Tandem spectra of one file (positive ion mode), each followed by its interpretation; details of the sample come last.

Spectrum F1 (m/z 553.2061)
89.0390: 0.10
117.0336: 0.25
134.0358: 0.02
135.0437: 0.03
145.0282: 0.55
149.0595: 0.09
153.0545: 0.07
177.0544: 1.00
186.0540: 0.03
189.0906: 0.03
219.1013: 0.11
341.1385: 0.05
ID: Likely formula C30H32O10 ([M+H]+, ion C30H33O10+). Collision energy 27.5.
Peak assignments: 89.0390: C7H5+ | 117.0336: C8H5O+ | 145.0282: C9H5O2+ | 149.0595: C9H9O2+ | 153.0545: C8H9O3+ | 177.0544: C10H9O3+ | 219.1013: C13H15O3+ | 341.1385: C20H21O5+

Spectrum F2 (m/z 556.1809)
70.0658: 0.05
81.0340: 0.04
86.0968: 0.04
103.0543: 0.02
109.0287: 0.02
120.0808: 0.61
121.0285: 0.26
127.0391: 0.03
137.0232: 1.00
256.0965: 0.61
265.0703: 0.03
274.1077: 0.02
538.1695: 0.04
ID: Formula only (level 4): C28H29NO11, [M+H]+. Collision energy 27.5.
Peak assignments: 70.0658: C4H8N+ | 120.0808: C8H10N+ | 121.0285: C7H5O2+ | 137.0232: C7H5O3+ | 256.0965: C15H14NO3+ | 538.1695: C28H28NO10+ (H2O lost)

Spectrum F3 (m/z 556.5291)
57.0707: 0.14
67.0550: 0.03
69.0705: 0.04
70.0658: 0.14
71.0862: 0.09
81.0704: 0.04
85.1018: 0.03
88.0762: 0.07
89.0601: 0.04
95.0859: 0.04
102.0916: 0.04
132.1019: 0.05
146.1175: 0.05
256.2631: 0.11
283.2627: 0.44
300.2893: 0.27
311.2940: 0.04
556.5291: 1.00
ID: Ion formula probably C34H70NO4+. Collision energy 27.5.
Peak assignments: 57.0707: C4H9+ | 67.0550: C5H7+ | 69.0705: C5H9+ | 70.0658: C4H8N+ | 71.0862: C5H11+ | 81.0704: C6H9+ | 85.1018: C6H13+ | 88.0762: C4H10NO+ | 95.0859: C7H11+ | 102.0916: C5H12NO+ | 132.1019: C6H14NO2+ | 146.1175: C7H16NO2+ | 256.2631: C16H34NO+ | 283.2627: C18H35O2+ | 300.2893: C18H38NO2+ | 311.2940: C20H39O2+ | 556.5291: precursor

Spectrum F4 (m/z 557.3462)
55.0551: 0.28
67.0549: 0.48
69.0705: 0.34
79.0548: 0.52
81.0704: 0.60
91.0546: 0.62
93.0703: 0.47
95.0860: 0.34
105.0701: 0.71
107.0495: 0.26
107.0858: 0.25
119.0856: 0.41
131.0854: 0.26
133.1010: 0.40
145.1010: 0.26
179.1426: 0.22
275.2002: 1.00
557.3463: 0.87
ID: Composition C33H49O7+; not identified further. Collision energy 27.5.
Peak assignments: 55.0551: C4H7+ | 67.0549: C5H7+ | 69.0705: C5H9+ | 79.0548: C6H7+ | 81.0704: C6H9+ | 91.0546: C7H7+ | 93.0703: C7H9+ | 95.0860: C7H11+ | 105.0701: C8H9+ | 107.0495: C7H7O+ | 107.0858: C8H11+ | 119.0856: C9H11+ | 131.0854: C10H11+ | 133.1010: C10H13+ | 145.1010: C11H13+ | 179.1426: C12H19O+ | 275.2002: C18H27O2+ | 557.3463: precursor

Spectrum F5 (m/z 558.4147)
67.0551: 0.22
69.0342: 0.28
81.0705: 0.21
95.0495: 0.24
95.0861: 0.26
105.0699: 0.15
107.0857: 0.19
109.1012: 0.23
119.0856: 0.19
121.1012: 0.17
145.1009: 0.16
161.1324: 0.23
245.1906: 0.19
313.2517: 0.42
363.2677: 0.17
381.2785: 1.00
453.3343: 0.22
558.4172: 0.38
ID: Composition C34H56NO5+; not identified further. Collision energy 27.5.
Peak assignments: 67.0551: C5H7+ | 69.0342: C4H5O+ | 81.0705: C6H9+ | 95.0495: C6H7O+ | 95.0861: C7H11+ | 105.0699: C8H9+ | 107.0857: C8H11+ | 109.1012: C8H13+ | 119.0856: C9H11+ | 121.1012: C9H13+ | 145.1009: C11H13+ | 161.1324: C12H17+ | 245.1906: C17H25O+ | 313.2517: C22H33O+ | 381.2785: C26H37O2+ | 558.4172: precursor

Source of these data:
Study organism: Houttuynia cordata
Mass spectrometer: Q Exactive
Project: Reference metabolome of Houttuynia cordata, several tissues, redundant spectra removed
